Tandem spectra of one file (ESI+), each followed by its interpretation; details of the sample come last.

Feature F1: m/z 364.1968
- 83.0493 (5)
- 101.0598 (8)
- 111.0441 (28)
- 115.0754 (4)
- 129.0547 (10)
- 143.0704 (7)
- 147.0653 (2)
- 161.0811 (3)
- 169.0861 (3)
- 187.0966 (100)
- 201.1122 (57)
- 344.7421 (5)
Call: Likely formula C16H26O8 ([M+NH4]+, ion C16H30NO8+). Class: Carboxylic acids and derivatives. Eluted at 7.4 min.
Peak assignments: 83.0493 C5H7O+; 101.0598 C5H9O2+; 111.0441 C6H7O2+; 115.0754 C6H11O2+; 129.0547 C6H9O3+; 143.0704 C7H11O3+; 187.0966 C9H15O4+; 201.1122 C10H17O4+

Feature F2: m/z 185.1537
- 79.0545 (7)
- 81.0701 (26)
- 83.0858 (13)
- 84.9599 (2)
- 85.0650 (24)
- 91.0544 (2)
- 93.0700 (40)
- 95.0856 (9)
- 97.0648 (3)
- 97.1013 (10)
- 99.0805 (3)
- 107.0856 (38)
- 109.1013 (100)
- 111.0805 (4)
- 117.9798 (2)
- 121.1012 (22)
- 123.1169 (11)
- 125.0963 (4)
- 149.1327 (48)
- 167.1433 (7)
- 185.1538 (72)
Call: Likely formula C11H20O2 ([M+H]+, ion C11H21O2+). Eluted at 7.5 min.
Peak assignments: 79.0545 C6H7+; 81.0701 C6H9+; 83.0858 C6H11+; 85.0650 C5H9O+; 93.0700 C7H9+; 95.0856 C7H11+; 97.1013 C7H13+; 107.0856 C8H11+; 109.1013 C8H13+; 111.0805 C7H11O+; 121.1012 C9H13+; 123.1169 C9H15+; 125.0963 C8H13O+; 149.1327 C11H17+; 167.1433 C11H19O+; 185.1538 C11H21O2+ (precursor)

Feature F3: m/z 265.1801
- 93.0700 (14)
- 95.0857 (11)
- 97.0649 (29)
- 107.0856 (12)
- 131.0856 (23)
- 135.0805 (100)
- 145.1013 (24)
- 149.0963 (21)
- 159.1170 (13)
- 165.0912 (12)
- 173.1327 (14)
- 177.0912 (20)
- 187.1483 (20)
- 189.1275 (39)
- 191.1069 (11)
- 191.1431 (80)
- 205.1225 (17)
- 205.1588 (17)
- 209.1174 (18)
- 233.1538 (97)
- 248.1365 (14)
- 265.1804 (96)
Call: Ion formula C16H25O3+; adduct and structure open. Eluted at 7.8 min.
Peak assignments: 93.0700 C7H9+; 95.0857 C7H11+; 97.0649 C6H9O+; 107.0856 C8H11+; 131.0856 C10H11+; 135.0805 C9H11O+; 145.1013 C11H13+; 149.0963 C10H13O+; 159.1170 C12H15+; 165.0912 C10H13O2+; 173.1327 C13H17+; 177.0912 C11H13O2+; 187.1483 C14H19+; 189.1275 C13H17O+; 191.1069 C12H15O2+; 191.1431 C13H19O+; 205.1225 C13H17O2+; 205.1588 C14H21O+; 209.1174 C12H17O3+; 233.1538 C15H21O2+; 265.1804 C16H25O3+ (precursor)

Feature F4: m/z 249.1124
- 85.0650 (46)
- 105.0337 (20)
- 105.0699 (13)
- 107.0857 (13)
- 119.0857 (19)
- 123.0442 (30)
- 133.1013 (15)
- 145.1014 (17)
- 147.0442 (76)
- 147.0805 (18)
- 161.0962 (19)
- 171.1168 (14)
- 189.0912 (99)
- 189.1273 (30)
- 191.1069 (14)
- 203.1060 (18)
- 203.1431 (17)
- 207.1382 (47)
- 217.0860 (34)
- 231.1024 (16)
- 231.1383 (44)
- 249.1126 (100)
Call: Ion formula C14H17O4+; adduct and structure open. Eluted at 7.4 min.
Peak assignments: 85.0650 C5H9O+; 105.0337 C7H5O+; 105.0699 C8H9+; 107.0857 C8H11+; 119.0857 C9H11+; 123.0442 C7H7O2+; 133.1013 C10H13+; 145.1014 C11H13+; 147.0442 C9H7O2+; 147.0805 C10H11O+; 161.0962 C11H13O+; 171.1168 C13H15+; 189.0912 C12H13O2+; 191.1069 C12H15O2+; 203.1060 C13H15O2+; 217.0860 C13H13O3+; 231.1024 C14H15O3+; 249.1126 C14H17O4+ (precursor)

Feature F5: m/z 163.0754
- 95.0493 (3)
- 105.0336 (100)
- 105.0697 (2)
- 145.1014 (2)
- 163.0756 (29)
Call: Ion formula C10H11O2+; adduct and structure open. Eluted at 7.5 min.
Peak assignments: 105.0336 C7H5O+; 163.0756 C10H11O2+ (precursor)

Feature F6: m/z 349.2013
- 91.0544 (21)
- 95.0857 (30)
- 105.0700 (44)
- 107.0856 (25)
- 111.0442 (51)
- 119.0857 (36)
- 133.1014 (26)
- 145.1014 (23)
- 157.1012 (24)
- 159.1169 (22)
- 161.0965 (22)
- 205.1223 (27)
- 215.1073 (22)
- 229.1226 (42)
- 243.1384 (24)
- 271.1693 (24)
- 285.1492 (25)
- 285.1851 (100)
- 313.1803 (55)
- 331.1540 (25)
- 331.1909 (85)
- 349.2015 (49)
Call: Ion formula C20H29O5+; adduct and structure open. Class: Prenol lipids. Eluted at 7.6 min.
Peak assignments: 91.0544 C7H7+; 95.0857 C7H11+; 105.0700 C8H9+; 107.0856 C8H11+; 111.0442 C6H7O2+; 119.0857 C9H11+; 133.1014 C10H13+; 145.1014 C11H13+; 157.1012 C12H13+; 159.1169 C12H15+; 161.0965 C11H13O+; 205.1223 C13H17O2+; 215.1073 C14H15O2+; 229.1226 C15H17O2+; 243.1384 C16H19O2+; 271.1693 C18H23O2+; 285.1492 C18H21O3+; 285.1851 C19H25O2+; 313.1803 C20H25O3+; 331.1909 C20H27O4+; 349.2015 C20H29O5+ (precursor)

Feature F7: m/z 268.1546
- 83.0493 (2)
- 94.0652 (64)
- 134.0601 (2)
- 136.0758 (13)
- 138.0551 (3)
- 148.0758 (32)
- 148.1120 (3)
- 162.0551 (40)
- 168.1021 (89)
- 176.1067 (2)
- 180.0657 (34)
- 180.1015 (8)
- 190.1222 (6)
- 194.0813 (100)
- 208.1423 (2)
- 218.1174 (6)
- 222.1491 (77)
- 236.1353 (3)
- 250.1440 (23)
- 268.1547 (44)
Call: Likely formula C14H21NO4 ([M+H]+, ion C14H22NO4+). Eluted at 7.6 min.
Peak assignments: 94.0652 C6H8N+; 136.0758 C8H10NO+; 148.0758 C9H10NO+; 168.1021 C9H14NO2+; 180.0657 C9H10NO3+; 180.1015 C10H14NO2+; 190.1222 C12H16NO+; 194.0813 C10H12NO3+; 218.1174 C13H16NO2+; 222.1491 C13H20NO2+; 250.1440 C14H20NO3+; 268.1547 C14H22NO4+ (precursor)

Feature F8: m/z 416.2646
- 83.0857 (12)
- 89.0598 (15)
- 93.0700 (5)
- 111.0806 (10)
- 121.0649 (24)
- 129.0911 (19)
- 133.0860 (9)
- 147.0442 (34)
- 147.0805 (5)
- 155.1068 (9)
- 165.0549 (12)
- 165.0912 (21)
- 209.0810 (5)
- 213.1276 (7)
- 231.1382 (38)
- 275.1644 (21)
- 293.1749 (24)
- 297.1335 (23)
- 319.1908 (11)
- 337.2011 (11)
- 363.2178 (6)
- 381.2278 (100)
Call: Likely formula C21H34O7 ([M+NH4]+, ion C21H38NO7+). Class: Organooxygen compounds. Eluted at 7.5 min.
Peak assignments: 83.0857 C6H11+; 89.0598 C4H9O2+; 93.0700 C7H9+; 111.0806 C7H11O+; 121.0649 C8H9O+; 129.0911 C7H13O2+; 133.0860 C6H13O3+; 147.0442 C9H7O2+; 147.0805 C10H11O+; 155.1068 C9H15O2+; 165.0549 C9H9O3+; 165.0912 C10H13O2+; 209.0810 C11H13O4+; 213.1276 C15H17O+; 319.1908 C19H27O4+; 337.2011 C19H29O5+; 363.2178 C21H31O5+; 381.2278 C21H33O6+

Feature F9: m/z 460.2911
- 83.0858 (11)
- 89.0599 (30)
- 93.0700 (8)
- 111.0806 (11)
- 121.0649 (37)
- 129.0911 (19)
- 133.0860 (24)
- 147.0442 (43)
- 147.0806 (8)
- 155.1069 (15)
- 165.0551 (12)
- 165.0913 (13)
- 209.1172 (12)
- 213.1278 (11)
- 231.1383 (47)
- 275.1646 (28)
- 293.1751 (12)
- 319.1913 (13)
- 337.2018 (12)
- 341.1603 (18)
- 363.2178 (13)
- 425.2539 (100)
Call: Likely formula C23H38O8 ([M+NH4]+, ion C23H42NO8+). Class: Organooxygen compounds. Eluted at 7.5 min.
Peak assignments: 83.0858 C6H11+; 89.0599 C4H9O2+; 93.0700 C7H9+; 111.0806 C7H11O+; 121.0649 C8H9O+; 129.0911 C7H13O2+; 133.0860 C6H13O3+; 147.0442 C9H7O2+; 147.0806 C10H11O+; 155.1069 C9H15O2+; 165.0551 C9H9O3+; 165.0913 C10H13O2+; 209.1172 C12H17O3+; 213.1278 C15H17O+; 231.1383 C15H19O2+; 363.2178 C21H31O5+; 425.2539 C23H37O7+

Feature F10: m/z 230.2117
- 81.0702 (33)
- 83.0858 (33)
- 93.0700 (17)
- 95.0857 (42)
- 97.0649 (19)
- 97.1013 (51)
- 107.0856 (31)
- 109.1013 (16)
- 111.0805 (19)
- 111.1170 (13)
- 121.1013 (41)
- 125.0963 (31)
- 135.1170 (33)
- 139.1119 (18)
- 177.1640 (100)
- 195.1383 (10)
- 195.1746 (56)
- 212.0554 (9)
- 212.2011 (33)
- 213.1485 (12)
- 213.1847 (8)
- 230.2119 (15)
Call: Ion formula C13H28NO2+; adduct and structure open. Class: Fatty Acyls. Eluted at 7.4 min.
Peak assignments: 81.0702 C6H9+; 83.0858 C6H11+; 93.0700 C7H9+; 95.0857 C7H11+; 97.0649 C6H9O+; 97.1013 C7H13+; 107.0856 C8H11+; 109.1013 C8H13+; 111.0805 C7H11O+; 111.1170 C8H15+; 121.1013 C9H13+; 125.0963 C8H13O+; 135.1170 C10H15+; 177.1640 C13H21+; 195.1746 C13H23O+; 212.2011 C13H26NO+; 213.1847 C13H25O2+; 230.2119 C13H28NO2+ (precursor)

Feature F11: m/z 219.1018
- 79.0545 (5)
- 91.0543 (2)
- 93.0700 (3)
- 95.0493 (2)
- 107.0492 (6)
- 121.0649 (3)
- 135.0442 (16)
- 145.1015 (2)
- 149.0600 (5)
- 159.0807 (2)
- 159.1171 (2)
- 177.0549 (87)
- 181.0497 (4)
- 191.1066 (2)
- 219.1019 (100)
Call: Ion formula C13H15O3+; adduct and structure open. Eluted at 7.5 min.
Peak assignments: 79.0545 C6H7+; 107.0492 C7H7O+; 135.0442 C8H7O2+; 149.0600 C9H9O2+; 177.0549 C10H9O3+; 219.1019 C13H15O3+ (precursor)

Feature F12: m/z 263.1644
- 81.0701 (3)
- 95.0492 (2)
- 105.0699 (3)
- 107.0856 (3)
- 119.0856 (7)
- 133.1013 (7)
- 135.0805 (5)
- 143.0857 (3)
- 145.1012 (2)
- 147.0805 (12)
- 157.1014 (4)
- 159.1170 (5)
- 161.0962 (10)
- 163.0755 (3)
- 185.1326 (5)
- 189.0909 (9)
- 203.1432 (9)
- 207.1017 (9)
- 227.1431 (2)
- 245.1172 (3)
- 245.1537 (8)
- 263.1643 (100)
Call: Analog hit: Terrecyclic Acid | C=C1C(=O)CC2C3CCC(C(=O)O)C12CC3(C)C | [M+H]+ | delta +14.0157 | +CH2. Likely C16H22O3, observed as [M+H]+. Treat the relationship as a lead only. Eluted at 7.4 min.
Peak assignments: 105.0699 C8H9+; 107.0856 C8H11+; 119.0856 C9H11+; 133.1013 C10H13+; 143.0857 C11H11+; 145.1012 C11H13+; 147.0805 C10H11O+; 157.1014 C12H13+; 159.1170 C12H15+; 161.0962 C11H13O+; 185.1326 C14H17+; 189.0909 C12H13O2+; 203.1432 C14H19O+; 207.1017 C12H15O3+; 227.1431 C16H19O+; 245.1537 C16H21O2+; 263.1643 C16H23O3+ (precursor)

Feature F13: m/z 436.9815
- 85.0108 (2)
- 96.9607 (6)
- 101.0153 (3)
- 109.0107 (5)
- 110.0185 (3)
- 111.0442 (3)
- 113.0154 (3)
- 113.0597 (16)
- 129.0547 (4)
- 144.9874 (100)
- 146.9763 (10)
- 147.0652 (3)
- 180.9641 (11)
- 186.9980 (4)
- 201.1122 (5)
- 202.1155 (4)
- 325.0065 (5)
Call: Unassigned. Eluted at 7.2 min.

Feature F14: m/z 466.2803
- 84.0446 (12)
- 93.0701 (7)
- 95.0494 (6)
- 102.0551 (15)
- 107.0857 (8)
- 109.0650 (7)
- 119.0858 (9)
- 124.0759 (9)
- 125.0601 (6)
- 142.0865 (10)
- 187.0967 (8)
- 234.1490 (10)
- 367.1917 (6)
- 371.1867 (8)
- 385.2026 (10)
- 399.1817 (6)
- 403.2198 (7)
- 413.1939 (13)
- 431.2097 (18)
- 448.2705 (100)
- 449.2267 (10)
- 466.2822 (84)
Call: Ion formula C25H40NO7+; adduct and structure open. Eluted at 7.4 min.
Peak assignments: 84.0446 C4H6NO+; 93.0701 C7H9+; 95.0494 C6H7O+; 102.0551 C4H8NO2+; 107.0857 C8H11+; 109.0650 C7H9O+; 119.0858 C9H11+; 124.0759 C7H10NO+; 125.0601 C7H9O2+; 142.0865 C7H12NO2+; 187.0967 C9H15O4+; 234.1490 C14H20NO2+; 367.1917 C23H27O4+; 371.1867 C22H27O5+; 448.2705 C25H38NO6+; 466.2822 C25H40NO7+ (precursor)

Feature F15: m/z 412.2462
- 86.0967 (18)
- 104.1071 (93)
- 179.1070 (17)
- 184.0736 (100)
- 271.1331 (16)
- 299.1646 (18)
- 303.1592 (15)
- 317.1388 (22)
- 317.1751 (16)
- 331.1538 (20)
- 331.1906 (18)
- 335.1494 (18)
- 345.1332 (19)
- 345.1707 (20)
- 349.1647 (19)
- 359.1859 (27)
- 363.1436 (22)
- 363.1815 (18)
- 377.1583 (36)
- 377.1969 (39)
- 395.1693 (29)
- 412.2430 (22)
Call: lysophosphatidylcholine; LPC 10:0; C18H38NO7P; [M+H]+. Eluted at 7.3 min.
Peak assignments: 86.0967 C5H12N+; 104.1071 C5H14NO+; 179.1070 C11H15O2+; 184.0736 C5H15NO4P+; 299.1646 C15H26NO3P+•; 412.2430 C18H39NO7P+ (precursor)

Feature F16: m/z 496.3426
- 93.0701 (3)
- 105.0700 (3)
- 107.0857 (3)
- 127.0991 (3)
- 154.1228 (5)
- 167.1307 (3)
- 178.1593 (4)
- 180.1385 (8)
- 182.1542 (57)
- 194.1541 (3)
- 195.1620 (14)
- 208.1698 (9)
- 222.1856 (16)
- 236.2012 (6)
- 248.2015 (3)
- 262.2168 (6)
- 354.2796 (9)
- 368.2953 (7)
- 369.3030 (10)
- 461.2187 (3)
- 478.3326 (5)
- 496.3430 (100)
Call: Ion formula C31H46NO4+; adduct and structure open. Eluted at 7.6 min.
Peak assignments: 93.0701 C7H9+; 105.0700 C8H9+; 107.0857 C8H11+; 154.1228 C9H16NO+; 178.1593 C12H20N+; 180.1385 C11H18NO+; 182.1542 C11H20NO+; 194.1541 C12H20NO+; 208.1698 C13H22NO+; 222.1856 C14H24NO+; 236.2012 C15H26NO+; 248.2015 C16H26NO+; 262.2168 C17H28NO+; 354.2796 C24H36NO+; 368.2953 C25H38NO+; 369.3030 C25H39NO+•; 478.3326 C31H44NO3+; 496.3430 C31H46NO4+ (precursor)

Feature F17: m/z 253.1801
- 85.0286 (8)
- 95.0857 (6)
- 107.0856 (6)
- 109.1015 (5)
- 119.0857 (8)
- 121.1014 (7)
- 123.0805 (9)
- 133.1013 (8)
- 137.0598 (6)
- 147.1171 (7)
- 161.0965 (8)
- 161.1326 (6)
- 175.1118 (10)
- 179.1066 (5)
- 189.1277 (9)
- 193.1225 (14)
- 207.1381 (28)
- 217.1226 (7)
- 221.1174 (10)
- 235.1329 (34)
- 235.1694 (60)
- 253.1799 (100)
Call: Ion formula C15H25O3+; adduct and structure open. Eluted at 7.4 min.
Peak assignments: 85.0286 C4H5O2+; 95.0857 C7H11+; 107.0856 C8H11+; 109.1015 C8H13+; 119.0857 C9H11+; 121.1014 C9H13+; 123.0805 C8H11O+; 133.1013 C10H13+; 137.0598 C8H9O2+; 147.1171 C11H15+; 161.1326 C12H17+; 175.1118 C12H15O+; 179.1066 C11H15O2+; 189.1277 C13H17O+; 193.1225 C12H17O2+; 207.1381 C13H19O2+; 235.1694 C15H23O2+; 253.1799 C15H25O3+ (precursor)

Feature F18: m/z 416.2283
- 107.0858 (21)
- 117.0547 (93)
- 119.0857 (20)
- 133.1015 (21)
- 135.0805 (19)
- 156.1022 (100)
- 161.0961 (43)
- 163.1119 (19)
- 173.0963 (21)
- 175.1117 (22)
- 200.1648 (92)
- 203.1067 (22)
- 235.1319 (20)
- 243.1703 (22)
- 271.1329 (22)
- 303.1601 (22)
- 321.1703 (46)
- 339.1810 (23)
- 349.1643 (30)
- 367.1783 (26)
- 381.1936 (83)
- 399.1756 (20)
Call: Ion formula C20H34NO8+; adduct and structure open. Eluted at 7.7 min.
Peak assignments: 107.0858 C8H11+; 117.0547 C5H9O3+; 119.0857 C9H11+; 133.1015 C10H13+; 135.0805 C9H11O+; 156.1022 C8H14NO2+; 161.0961 C11H13O+; 163.1119 C11H15O+; 173.0963 C12H13O+; 175.1117 C12H15O+; 200.1648 C11H22NO2+; 203.1067 C13H15O2+; 271.1329 C17H19O3+; 303.1601 C18H23O4+; 321.1703 C18H25O5+; 339.1810 C18H27O6+; 349.1643 C19H25O6+

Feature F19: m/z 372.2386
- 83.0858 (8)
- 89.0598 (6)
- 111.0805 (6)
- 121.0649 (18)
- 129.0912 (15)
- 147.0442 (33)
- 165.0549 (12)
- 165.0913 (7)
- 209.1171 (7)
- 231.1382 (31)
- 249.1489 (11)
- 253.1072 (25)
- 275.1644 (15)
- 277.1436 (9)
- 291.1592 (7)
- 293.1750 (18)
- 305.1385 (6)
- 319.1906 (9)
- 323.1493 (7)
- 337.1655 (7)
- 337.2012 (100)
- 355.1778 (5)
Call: Likely formula C19H30O6 ([M+NH4]+, ion C19H34NO6+). Class: Organooxygen compounds. Eluted at 7.4 min.
Peak assignments: 83.0858 C6H11+; 89.0598 C4H9O2+; 111.0805 C7H11O+; 121.0649 C8H9O+; 129.0912 C7H13O2+; 147.0442 C9H7O2+; 165.0549 C9H9O3+; 165.0913 C10H13O2+; 209.1171 C12H17O3+; 275.1644 C17H23O3+; 277.1436 C16H21O4+; 291.1592 C17H23O4+; 293.1750 C17H25O4+; 319.1906 C19H27O4+; 337.2012 C19H29O5+

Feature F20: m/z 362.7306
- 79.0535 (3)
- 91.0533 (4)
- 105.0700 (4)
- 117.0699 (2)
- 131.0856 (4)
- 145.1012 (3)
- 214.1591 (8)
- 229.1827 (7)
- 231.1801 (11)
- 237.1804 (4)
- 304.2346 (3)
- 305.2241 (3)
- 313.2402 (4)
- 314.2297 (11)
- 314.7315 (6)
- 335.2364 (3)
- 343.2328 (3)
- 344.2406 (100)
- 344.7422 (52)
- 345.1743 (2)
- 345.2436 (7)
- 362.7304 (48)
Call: Unknown. Eluted at 7.4 min.

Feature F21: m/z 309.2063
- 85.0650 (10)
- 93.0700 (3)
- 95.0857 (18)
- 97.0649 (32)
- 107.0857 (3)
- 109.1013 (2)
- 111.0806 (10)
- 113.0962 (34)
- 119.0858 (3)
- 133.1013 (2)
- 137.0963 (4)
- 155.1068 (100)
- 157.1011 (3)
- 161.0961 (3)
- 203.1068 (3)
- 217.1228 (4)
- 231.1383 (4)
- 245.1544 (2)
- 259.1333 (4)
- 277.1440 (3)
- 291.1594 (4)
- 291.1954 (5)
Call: Ion formula C18H29O4+; adduct and structure open. Eluted at 7.6 min.
Peak assignments: 85.0650 C5H9O+; 95.0857 C7H11+; 97.0649 C6H9O+; 111.0806 C7H11O+; 113.0962 C7H13O+; 137.0963 C9H13O+; 155.1068 C9H15O2+; 231.1383 C15H19O2+; 291.1954 C18H27O3+

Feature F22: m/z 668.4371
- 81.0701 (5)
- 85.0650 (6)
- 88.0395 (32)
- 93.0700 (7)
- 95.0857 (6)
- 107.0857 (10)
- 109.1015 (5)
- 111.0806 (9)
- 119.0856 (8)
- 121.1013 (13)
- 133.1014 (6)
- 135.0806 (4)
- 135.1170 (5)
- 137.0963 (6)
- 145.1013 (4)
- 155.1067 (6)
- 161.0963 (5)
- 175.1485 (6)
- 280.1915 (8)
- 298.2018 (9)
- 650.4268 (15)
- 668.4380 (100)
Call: Ion formula C36H62NO10+; adduct and structure open. Eluted at 7.8 min.
Peak assignments: 81.0701 C6H9+; 85.0650 C5H9O+; 88.0395 C3H6NO2+; 93.0700 C7H9+; 95.0857 C7H11+; 107.0857 C8H11+; 109.1015 C8H13+; 111.0806 C7H11O+; 119.0856 C9H11+; 121.1013 C9H13+; 133.1014 C10H13+; 135.0806 C9H11O+; 135.1170 C10H15+; 137.0963 C9H13O+; 145.1013 C11H13+; 155.1067 C9H15O2+; 161.0963 C11H13O+; 175.1485 C13H19+; 280.1915 C16H26NO3+; 298.2018 C16H28NO4+; 650.4268 C36H60NO9+; 668.4380 C36H62NO10+ (precursor)

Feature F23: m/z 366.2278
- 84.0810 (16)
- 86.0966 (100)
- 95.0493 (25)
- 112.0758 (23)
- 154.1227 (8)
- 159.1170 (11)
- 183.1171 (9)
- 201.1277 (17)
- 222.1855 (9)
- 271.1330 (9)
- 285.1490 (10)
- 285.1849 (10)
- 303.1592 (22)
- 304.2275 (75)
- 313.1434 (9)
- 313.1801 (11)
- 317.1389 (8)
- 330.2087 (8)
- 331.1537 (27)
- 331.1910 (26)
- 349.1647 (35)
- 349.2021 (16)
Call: Ion formula C20H32NO5+; adduct and structure open. Eluted at 7.7 min.
Peak assignments: 95.0493 C6H7O+; 154.1227 C9H16NO+; 159.1170 C12H15+; 183.1171 C14H15+; 201.1277 C14H17O+; 222.1855 C14H24NO+; 271.1330 C17H19O3+; 285.1490 C18H21O3+; 285.1849 C19H25O2+; 303.1592 C18H23O4+; 304.2275 C19H30NO2+; 313.1801 C20H25O3+; 331.1910 C20H27O4+; 349.2021 C20H29O5+

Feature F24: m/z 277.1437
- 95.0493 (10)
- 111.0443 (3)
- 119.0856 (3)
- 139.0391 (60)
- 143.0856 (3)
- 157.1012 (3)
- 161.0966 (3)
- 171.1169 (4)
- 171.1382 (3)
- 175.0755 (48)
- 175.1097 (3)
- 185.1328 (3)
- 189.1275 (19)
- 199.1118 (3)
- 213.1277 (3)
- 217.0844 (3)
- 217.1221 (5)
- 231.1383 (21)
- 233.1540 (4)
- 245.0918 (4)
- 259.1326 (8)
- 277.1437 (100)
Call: Ion formula C16H21O4+; adduct and structure open. Eluted at 7.3 min.
Peak assignments: 95.0493 C6H7O+; 111.0443 C6H7O2+; 119.0856 C9H11+; 139.0391 C7H7O3+; 143.0856 C11H11+; 157.1012 C12H13+; 161.0966 C11H13O+; 171.1169 C13H15+; 175.0755 C11H11O2+; 185.1328 C14H17+; 189.1275 C13H17O+; 199.1118 C14H15O+; 213.1277 C15H17O+; 217.1221 C14H17O2+; 231.1383 C15H19O2+; 233.1540 C15H21O2+; 259.1326 C16H19O3+; 277.1437 C16H21O4+ (precursor)

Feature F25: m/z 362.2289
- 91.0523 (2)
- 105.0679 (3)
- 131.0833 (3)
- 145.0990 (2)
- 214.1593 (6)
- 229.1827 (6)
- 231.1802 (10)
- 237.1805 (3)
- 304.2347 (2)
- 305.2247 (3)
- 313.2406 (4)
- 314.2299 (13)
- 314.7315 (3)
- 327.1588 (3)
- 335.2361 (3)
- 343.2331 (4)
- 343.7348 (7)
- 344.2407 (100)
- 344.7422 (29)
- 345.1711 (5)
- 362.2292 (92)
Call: Unassigned. Eluted at 7.4 min.

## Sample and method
Source given for the study: Ocean Environmental Samples
Acquired on: Q Exactive
Sample: method: Q Exactive LC-MS
Dataset: 220420 PlumesBlooms EnvMetabOrbi
